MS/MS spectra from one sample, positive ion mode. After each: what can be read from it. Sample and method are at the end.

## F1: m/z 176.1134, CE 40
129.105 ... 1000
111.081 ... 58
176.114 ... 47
No confident match or formula. tR 287 s.

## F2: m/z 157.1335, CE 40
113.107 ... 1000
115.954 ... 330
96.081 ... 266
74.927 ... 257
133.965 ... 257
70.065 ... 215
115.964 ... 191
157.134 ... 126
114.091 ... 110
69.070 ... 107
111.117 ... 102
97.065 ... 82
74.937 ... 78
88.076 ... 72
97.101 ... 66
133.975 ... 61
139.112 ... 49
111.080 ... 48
Composition C8H17N2O+; not identified further. tR 286 s.
Fragment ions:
  69.070 = C5H9+ loss of C3H8N2O
  70.065 = C4H8N+ loss of C4H9NO
  88.076 = C4H10NO+ loss of C4H7N
  96.081 = C6H10N+ loss of C2H7NO
  97.065 = C6H9O+ loss of C2H8N2
  97.101 = C7H13+ loss of CH4N2O
  111.080 = C7H11O+ loss of CH6N2
  113.107 = C6H13N2+ loss of C2H4O
  114.091 = C6H12NO+ loss of C2H5N
  157.134 = C8H17N2O+ (precursor)

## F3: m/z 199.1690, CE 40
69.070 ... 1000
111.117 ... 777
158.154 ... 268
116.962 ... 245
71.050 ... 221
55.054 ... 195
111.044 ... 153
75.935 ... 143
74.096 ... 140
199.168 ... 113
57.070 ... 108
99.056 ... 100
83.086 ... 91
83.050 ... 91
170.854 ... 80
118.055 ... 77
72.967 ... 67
Composition C12H23O2+; not identified further. tR 292 s.
Fragment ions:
  55.054 = C4H7+
  57.070 = C4H9+
  69.070 = C5H9+
  71.050 = C4H7O+
  83.050 = C5H7O+
  83.086 = C6H11+
  111.117 = C8H15+ loss of C4H8O2
  199.168 = C12H23O2+ (precursor)

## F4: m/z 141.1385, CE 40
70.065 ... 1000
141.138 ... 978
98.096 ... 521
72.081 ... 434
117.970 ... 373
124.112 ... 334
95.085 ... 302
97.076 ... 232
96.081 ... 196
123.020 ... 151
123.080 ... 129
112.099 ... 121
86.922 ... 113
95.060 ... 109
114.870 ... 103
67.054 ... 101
C8H17N2+; most likely C8H16N2 as [M+H]+. No structure assigned. tR 286 s.
Fragment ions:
  67.054 = C5H7+ loss of C3H10N2
  70.065 = C4H8N+ loss of C4H9N
  72.081 = C4H10N+ loss of C4H7N
  95.085 = C7H11+ loss of CH6N2
  96.081 = C6H10N+ loss of C2H7N
  97.076 = C5H9N2+ loss of C3H8
  98.096 = C6H12N+ loss of C2H5N
  124.112 = C8H14N+ loss of NH3
  141.138 = C8H17N2+ (precursor)

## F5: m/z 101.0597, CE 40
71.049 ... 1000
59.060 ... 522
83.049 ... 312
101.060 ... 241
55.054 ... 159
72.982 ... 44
Composition C5H9O2+; not identified further. May be an in-source fragment. tR 291 s.
Fragment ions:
  55.054 = C4H7+ loss of CH2O2
  71.049 = C4H7O+ loss of CH2O
  83.049 = C5H7O+ loss of H2O
  101.060 = C5H9O2+ (precursor)

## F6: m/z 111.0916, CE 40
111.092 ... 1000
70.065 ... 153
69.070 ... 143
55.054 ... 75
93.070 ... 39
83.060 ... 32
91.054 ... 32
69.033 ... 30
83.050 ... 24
Composition C6H11N2+; not identified further. tR 289 s.
Fragment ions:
  55.054 = C4H7+ loss of C2H4N2
  69.070 = C5H9+ loss of CH2N2
  70.065 = C4H8N+ loss of C2H3N
  83.060 = C4H7N2+ loss of C2H4
  111.092 = C6H11N2+ (precursor)

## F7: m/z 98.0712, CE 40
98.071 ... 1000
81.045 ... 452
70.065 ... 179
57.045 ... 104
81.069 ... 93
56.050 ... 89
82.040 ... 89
C4H8N3+; most likely C4H7N3 as [M+H]+. No structure assigned. tR 286 s.
Structure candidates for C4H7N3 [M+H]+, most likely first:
  5-methyl-1H-pyrazol-3-amine, Cc1cc(N)n[nH]1 8%
  3H-pyrrole-2,5-diamine, NC1=CCC(N)=N1 4%
  other 88%
Fragment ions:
  56.050 = C3H6N+ loss of CH2N2
  57.045 = C2H5N2+ loss of C2H3N
  81.045 = C4H5N2+ loss of NH3
  82.040 = C3H4N3+ loss of CH4
  98.071 = C4H8N3+ (precursor)

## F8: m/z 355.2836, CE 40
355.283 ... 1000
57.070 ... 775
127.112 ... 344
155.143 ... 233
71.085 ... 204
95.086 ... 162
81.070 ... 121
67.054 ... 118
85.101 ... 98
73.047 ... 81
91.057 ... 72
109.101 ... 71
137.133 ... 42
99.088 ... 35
Composition C21H39O4+; not identified further. May be an in-source fragment. tR 282 s.
Fragment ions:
  57.070 = C4H9+
  67.054 = C5H7+
  71.085 = C5H11+
  81.070 = C6H9+
  85.101 = C6H13+
  95.086 = C7H11+
  109.101 = C8H13+
  127.112 = C8H15O+
  137.133 = C10H17+
  155.143 = C10H19O+
  355.283 = C21H39O4+ (precursor)

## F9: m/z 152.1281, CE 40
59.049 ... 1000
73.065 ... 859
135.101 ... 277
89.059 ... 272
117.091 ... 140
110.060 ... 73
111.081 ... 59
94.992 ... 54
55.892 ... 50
C6H18NO3+; most likely C6H14O3 as [M+NH4]+. No structure assigned. Likely class: Organooxygen compounds. tR 288 s.
Fragment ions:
  59.049 = C3H7O+ loss of C3H11NO2
  73.065 = C4H9O+ loss of C2H9NO2
  89.059 = C4H9O2+ loss of C2H9NO
  117.091 = C6H13O2+ loss of H2O + NH3
  135.101 = C6H15O3+ loss of NH3

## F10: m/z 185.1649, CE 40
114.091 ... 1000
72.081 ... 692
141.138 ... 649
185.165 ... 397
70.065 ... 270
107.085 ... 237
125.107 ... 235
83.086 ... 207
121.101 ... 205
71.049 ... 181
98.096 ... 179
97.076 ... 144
Composition C10H21N2O+; not identified further. tR 291 s.
Fragment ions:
  70.065 = C4H8N+
  71.049 = C4H7O+
  72.081 = C4H10N+
  83.086 = C6H11+
  97.076 = C5H9N2+ loss of C5H12O
  98.096 = C6H12N+ loss of C4H9NO
  107.085 = C8H11+ loss of C2H10N2O
  114.091 = C6H12NO+ loss of C4H9N
  121.101 = C9H13+ loss of CH8N2O
  125.107 = C7H13N2+ loss of C3H8O
  141.138 = C8H17N2+ loss of C2H4O
  185.165 = C10H21N2O+ (precursor)

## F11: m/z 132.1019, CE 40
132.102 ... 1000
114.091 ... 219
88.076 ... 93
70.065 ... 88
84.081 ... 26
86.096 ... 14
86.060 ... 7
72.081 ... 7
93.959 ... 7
Tentative: 4-(2-Hydroxyethyl)morpholine (C6H13NO2, [M+H]+), C(O)CN1CCOCC1, or a close isomer. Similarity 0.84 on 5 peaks. tR 292 s.
Fragment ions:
  70.065 = C4H8N+ loss of C2H6O2
  84.081 = C5H10N+ loss of CH4O2
  86.096 = C5H12N+ loss of CH2O2
  88.076 = C4H10NO+ loss of C2H4O
  114.091 = C6H12NO+ loss of H2O
  132.102 = C6H14NO2+ (precursor)

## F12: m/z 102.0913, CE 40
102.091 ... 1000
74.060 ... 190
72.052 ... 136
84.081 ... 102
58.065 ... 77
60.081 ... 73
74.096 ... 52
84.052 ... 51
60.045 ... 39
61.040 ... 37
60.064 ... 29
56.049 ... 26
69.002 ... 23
Composition C5H12NO+; not identified further. tR 287 s.
Fragment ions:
  56.049 = C3H6N+ loss of C2H6O
  58.065 = C3H8N+ loss of C2H4O
  60.045 = C2H6NO+ loss of C3H6
  60.081 = C3H10N+ loss of C2H2O
  74.060 = C3H8NO+ loss of C2H4
  74.096 = C4H12N+ loss of CO
  84.081 = C5H10N+ loss of H2O
  102.091 = C5H12NO+ (precursor)

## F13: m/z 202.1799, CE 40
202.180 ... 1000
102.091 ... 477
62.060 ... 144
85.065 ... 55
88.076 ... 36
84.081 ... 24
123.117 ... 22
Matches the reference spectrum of 4-Hydroxy-1-(2-hydroxyethyl)-2,2,6,6-tetramethylpiperidine. Formula C11H23NO2, ion [M+H]+, structure CC1(C)CC(O)CC(C)(C)N1CCO. tR 282 s.
Fragment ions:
  62.060 = C2H8NO+
  84.081 = C5H10N+ tetrahydropyridinium (piperidine type)
  85.065 = C5H9O+
  88.076 = C4H10NO+
  102.091 = C5H12NO+
  123.117 = C9H15+ loss of C2H9NO2
  202.180 = C11H24NO2+ (precursor)

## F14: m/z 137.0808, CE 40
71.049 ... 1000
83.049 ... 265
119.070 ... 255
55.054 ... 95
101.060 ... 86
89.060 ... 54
Composition C5H13O4+; not identified further. Likely class: Organooxygen compounds. tR 286 s.
Fragment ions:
  55.054 = C4H7+ loss of CH6O4
  71.049 = C4H7O+ loss of CH6O3
  83.049 = C5H7O+ loss of 3 H2O
  89.060 = C4H9O2+ loss of CH4O2
  101.060 = C5H9O2+ loss of 2 H2O
  119.070 = C5H11O3+ loss of H2O

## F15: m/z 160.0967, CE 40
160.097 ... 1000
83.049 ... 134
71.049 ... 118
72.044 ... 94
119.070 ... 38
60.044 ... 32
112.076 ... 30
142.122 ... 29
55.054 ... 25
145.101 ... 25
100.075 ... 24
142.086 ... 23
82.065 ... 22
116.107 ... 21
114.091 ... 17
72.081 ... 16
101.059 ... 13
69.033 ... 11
C7H14NO3+; most likely C7H13NO3 as [M+H]+. No structure assigned. tR 287 s.
Structure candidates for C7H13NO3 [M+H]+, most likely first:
  N-[[3-(hydroxymethyl)oxetan-3-yl]methyl]acetamide, CC(=O)NCC1(CO)COC1 10%
  1-[3,3-bis(hydroxymethyl)azetidin-1-yl]ethanone, CC(=O)N1CC(CO)(CO)C1 5%
  other 85%
Fragment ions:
  55.054 = C4H7+
  60.044 = C2H6NO+
  69.033 = C4H5O+ loss of C3H9NO2
  71.049 = C4H7O+ loss of C3H7NO2
  72.044 = C3H6NO+ loss of C4H8O2
  72.081 = C4H10N+ loss of C3H4O3
  82.065 = C5H8N+ loss of C2H6O3
  83.049 = C5H7O+ loss of C2H7NO2
  100.075 = C5H10NO+ loss of C2H4O2
  101.059 = C5H9O2+ loss of C2H5NO
  112.076 = C6H10NO+ loss of CH4O2
  114.091 = C6H12NO+ loss of CH2O2
  116.107 = C6H14NO+ loss of CO2
  119.070 = C5H11O3+ loss of C2H3N
  142.086 = C7H12NO2+ loss of H2O
  160.097 = C7H14NO3+ (precursor)

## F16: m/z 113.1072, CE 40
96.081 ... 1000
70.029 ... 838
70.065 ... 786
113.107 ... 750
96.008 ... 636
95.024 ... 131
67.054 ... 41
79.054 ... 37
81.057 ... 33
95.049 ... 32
Composition C6H13N2+; not identified further. May be an in-source fragment. tR 287 s.
Fragment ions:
  67.054 = C5H7+ loss of CH6N2
  70.065 = C4H8N+ loss of C2H5N
  96.081 = C6H10N+ loss of NH3
  113.107 = C6H13N2+ (precursor)

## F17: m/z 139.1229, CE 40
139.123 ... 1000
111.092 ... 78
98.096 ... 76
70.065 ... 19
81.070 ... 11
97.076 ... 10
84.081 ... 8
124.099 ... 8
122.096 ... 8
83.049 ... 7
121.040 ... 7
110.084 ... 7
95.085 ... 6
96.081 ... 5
Composition C8H15N2+; not identified further. tR 290 s.
Fragment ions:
  70.065 = C4H8N+ loss of C4H7N
  81.070 = C6H9+ loss of C2H6N2
  84.081 = C5H10N+ loss of C3H5N
  95.085 = C7H11+ loss of CH4N2
  96.081 = C6H10N+ loss of C2H5N
  97.076 = C5H9N2+ loss of C3H6
  98.096 = C6H12N+ loss of C2H3N
  111.092 = C6H11N2+ loss of C2H4
  122.096 = C8H12N+ loss of NH3
  139.123 = C8H15N2+ (precursor)

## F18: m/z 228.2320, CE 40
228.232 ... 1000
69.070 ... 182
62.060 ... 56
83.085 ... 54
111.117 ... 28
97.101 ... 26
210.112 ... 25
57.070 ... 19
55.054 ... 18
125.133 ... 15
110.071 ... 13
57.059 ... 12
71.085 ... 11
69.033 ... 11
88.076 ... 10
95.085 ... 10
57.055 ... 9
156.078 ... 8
C14H30NO+; most likely C14H29NO as [M+H]+. No structure assigned. tR 285 s.
Fragment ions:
  55.054 = C4H7+
  57.070 = C4H9+
  62.060 = C2H8NO+
  69.033 = C4H5O+
  69.070 = C5H9+
  71.085 = C5H11+
  83.085 = C6H11+
  88.076 = C4H10NO+
  95.085 = C7H11+
  97.101 = C7H13+
  111.117 = C8H15+
  125.133 = C9H17+
  228.232 = C14H30NO+ (precursor)

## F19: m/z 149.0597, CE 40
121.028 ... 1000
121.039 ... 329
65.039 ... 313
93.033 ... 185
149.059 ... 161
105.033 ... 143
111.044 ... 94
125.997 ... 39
Composition C9H9O2+; not identified further. tR 288 s.
Structure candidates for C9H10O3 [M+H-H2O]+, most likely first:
  Ethyl salicylate, CCOC(=O)c1ccccc1O 20%
  2-Ethoxybenzoic acid, CCOc1ccccc1C(=O)O 3%
  other 77%
Fragment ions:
  65.039 = C5H5+ loss of C4H4O2
  93.033 = C6H5O+ loss of C3H4O
  105.033 = C7H5O+ loss of C2H4O
  111.044 = C6H7O2+ loss of C3H2
  121.028 = C7H5O2+ loss of C2H4
  149.059 = C9H9O2+ (precursor)

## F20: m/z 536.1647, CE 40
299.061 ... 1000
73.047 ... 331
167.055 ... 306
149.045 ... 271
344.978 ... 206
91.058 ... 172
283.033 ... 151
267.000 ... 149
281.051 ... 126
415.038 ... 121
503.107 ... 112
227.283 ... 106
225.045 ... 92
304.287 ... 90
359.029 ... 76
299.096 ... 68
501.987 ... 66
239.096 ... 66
Unassigned. tR 282 s.

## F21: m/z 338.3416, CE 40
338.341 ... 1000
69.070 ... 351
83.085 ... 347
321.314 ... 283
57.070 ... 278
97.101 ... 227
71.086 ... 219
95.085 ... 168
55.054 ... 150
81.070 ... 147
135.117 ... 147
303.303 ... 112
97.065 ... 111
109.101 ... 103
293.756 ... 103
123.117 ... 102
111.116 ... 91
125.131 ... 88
C22H43NO, [M+H]+: FA 22:1 amide or an isomer (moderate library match). Double-bond position and branching are not determined. Belongs to fatty acid amide. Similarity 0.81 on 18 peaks. tR 285 s.
Fragment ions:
  55.054 = C4H7+
  57.070 = C4H9+
  69.070 = C5H9+
  71.086 = C5H11+
  81.070 = C6H9+
  83.085 = C6H11+
  95.085 = C7H11+
  97.065 = C6H9O+
  97.101 = C7H13+
  109.101 = C8H13+
  111.116 = C8H15+
  123.117 = C9H15+
  125.131 = C9H17+
  135.117 = C10H15+
  303.303 = C22H39+ loss of H2O + NH3
  321.314 = C22H41O+ loss of NH3
  338.341 = C22H44NO+ (precursor)

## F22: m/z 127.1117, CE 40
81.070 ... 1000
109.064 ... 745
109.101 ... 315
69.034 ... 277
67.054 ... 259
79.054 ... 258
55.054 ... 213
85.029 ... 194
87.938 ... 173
Composition C8H15O+; not identified further. May be an in-source fragment. tR 289 s.
Fragment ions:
  55.054 = C4H7+ loss of C4H8O
  67.054 = C5H7+ loss of C3H8O
  69.034 = C4H5O+ loss of C4H10
  79.054 = C6H7+ loss of C2H8O
  81.070 = C6H9+ loss of C2H6O
  109.101 = C8H13+ loss of H2O

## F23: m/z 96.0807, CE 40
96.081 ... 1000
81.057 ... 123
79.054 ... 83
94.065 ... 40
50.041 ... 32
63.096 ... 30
Composition C6H10N+; not identified further. tR 288 s.
Fragment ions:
  79.054 = C6H7+ loss of NH3
  96.081 = C6H10N+ (precursor)

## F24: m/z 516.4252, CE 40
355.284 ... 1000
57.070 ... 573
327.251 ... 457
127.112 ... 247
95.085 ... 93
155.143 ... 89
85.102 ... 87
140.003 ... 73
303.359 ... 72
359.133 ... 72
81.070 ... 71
C29H58NO6+; most likely C29H54O6 as [M+NH4]+. No structure assigned. Likely class: Glycerolipids. tR 286 s.
Fragment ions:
  57.070 = C4H9+
  81.070 = C6H9+
  85.102 = C6H13+
  95.085 = C7H11+
  127.112 = C8H15O+
  155.143 = C10H19O+
  327.251 = C19H35O4+
  355.284 = C21H39O4+

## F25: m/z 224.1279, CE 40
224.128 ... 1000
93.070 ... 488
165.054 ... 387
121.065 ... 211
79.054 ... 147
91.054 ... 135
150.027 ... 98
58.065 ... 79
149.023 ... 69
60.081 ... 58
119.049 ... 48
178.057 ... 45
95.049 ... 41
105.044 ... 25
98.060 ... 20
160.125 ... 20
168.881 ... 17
Composition C12H18NO3+; not identified further. tR 282 s.
Fragment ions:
  58.065 = C3H8N+
  60.081 = C3H10N+
  79.054 = C6H7+
  91.054 = C7H7+
  93.070 = C7H9+
  95.049 = C6H7O+
  98.060 = C5H8NO+
  119.049 = C8H7O+
  121.065 = C8H9O+
  165.054 = C9H9O3+ loss of C3H9N
  224.128 = C12H18NO3+ (precursor)

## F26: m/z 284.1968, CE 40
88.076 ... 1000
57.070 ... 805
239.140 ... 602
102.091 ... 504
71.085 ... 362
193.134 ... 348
Ion C14H26N3O3+; neutral C14H25N3O3, RDBE 4; structure open. tR 290 s.
Fragment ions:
  57.070 = C4H9+
  71.085 = C5H11+
  88.076 = C4H10NO+
  102.091 = C5H12NO+
  193.134 = C11H17N2O+ loss of C3H9NO2
  239.140 = C12H19N2O3+ loss of C2H7N

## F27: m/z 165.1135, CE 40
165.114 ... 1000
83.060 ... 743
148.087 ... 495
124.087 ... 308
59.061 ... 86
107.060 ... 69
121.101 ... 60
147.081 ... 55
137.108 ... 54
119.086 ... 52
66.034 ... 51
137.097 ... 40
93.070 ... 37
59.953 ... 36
Composition C8H13N4+; not identified further. tR 286 s.
Fragment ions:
  59.061 = C2H7N2+
  66.034 = C4H4N+ loss of C4H9N3
  83.060 = C4H7N2+ loss of C4H6N2
  107.060 = C6H7N2+ loss of C2H6N2
  124.087 = C6H10N3+ loss of C2H3N
  148.087 = C8H10N3+ loss of NH3
  165.114 = C8H13N4+ (precursor)

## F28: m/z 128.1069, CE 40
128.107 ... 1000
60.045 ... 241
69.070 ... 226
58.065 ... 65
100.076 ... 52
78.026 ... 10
Composition C7H14NO+; not identified further. tR 282 s.
Structure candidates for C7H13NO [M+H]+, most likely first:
  N-cyclopentylacetamide, CC(=O)NC1CCCC1 17%
  2,4,4-trimethyl-5,6-dihydro-1,3-oxazine, CC1=NC(C)(C)CCO1 4%
  other 79%
Fragment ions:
  58.065 = C3H8N+ loss of C4H6O
  60.045 = C2H6NO+ loss of C5H8
  69.070 = C5H9+ loss of C2H5NO
  100.076 = C5H10NO+ loss of C2H4
  128.107 = C7H14NO+ (precursor)

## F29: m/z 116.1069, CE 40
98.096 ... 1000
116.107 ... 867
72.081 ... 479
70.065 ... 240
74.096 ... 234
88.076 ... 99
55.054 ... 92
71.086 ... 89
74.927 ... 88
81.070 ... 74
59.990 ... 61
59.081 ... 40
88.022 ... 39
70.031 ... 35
Composition C6H14NO+; not identified further. tR 292 s.
Fragment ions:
  55.054 = C4H7+ loss of C2H7NO
  70.065 = C4H8N+ loss of C2H6O
  71.086 = C5H11+ loss of CH3NO
  72.081 = C4H10N+ loss of C2H4O
  74.096 = C4H12N+ loss of C2H2O
  81.070 = C6H9+ loss of H2O + NH3
  88.076 = C4H10NO+ loss of C2H4
  98.096 = C6H12N+ loss of H2O
  116.107 = C6H14NO+ (precursor)

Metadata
Instrument: Thermo Q Exactive HF-X Orbitrap
Run type: pooled QC
Method: data-dependent MS/MS, positive mode
This injection: chromatography: HILIC; SeQuant ZIC- pHILIC (150 x 2.1mm,5um); material: Brain
Data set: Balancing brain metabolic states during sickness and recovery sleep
